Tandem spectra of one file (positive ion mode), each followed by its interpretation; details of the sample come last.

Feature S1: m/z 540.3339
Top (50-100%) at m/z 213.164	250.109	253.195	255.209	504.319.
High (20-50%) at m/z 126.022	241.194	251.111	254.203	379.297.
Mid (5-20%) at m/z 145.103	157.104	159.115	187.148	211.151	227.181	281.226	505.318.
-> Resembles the [M+H-H2O]+ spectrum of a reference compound (CC(CCC(=O)NCCS(=O)(=O)O)C1C(O)CC2C3C(O)CC4CC(O)CCC4(C)C3CCC21C, m/z 498.2884); the precursor differs by +C3H6. 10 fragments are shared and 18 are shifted. That gives C29H50NO6S+. The scaffold is a hypothesis. tR 290 s.
Peaks: 126.022 C2H8NO3S+ | 157.104 C9H17S+ | 187.148 C14H19+ | 211.151 C13H23S+ | 213.164 C16H21+ | 241.194 C18H25+ | 253.195 C19H25+ | 255.209 C19H27+ | 281.226 C21H29+ | 379.297 C27H39O+ (C2H11NO5S lost)

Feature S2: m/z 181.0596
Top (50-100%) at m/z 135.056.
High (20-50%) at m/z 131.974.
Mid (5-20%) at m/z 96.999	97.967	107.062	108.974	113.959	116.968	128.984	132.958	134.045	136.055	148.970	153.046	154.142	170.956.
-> Likely formula C8H8N2O3 ([M+H]+, ion C8H9N2O3+). tR 24 s.
Structure candidates for C8H8N2O3 [M+H]+, most likely first: Nicotinuric acid, O=C(O)CNC(=O)c1cccnc1, p=34% | other, p=66%
Peaks: 107.062 C6H7N2+ (C2H2O3 lost) | 135.056 C7H7N2O+ (CH2O2 lost)

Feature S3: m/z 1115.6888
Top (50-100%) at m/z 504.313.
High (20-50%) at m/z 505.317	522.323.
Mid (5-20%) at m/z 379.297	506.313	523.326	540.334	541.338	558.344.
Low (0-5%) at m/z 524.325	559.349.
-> Ion formula C58H103N2O14S2+; adduct and structure open. tR 291 s.
Structure candidates for C29H51NO7S [2M+H]+, most likely first: CC(CCCC(C)C1CCC2C3C(O)CC4CC(O)CCC4(C)C3CC(O)C12C)C(=O)NCCS(=O)(=O)O, p=30% | CC(CCCC(C)C1CCC2C3C(O)CC4CC(O)CC(O)C4(C)C3CCC12C)C(=O)NCCS(=O)(=O)O, p=4% | other, p=66%

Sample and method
Source given for the study: animalia
MS platform: maXis
Preparation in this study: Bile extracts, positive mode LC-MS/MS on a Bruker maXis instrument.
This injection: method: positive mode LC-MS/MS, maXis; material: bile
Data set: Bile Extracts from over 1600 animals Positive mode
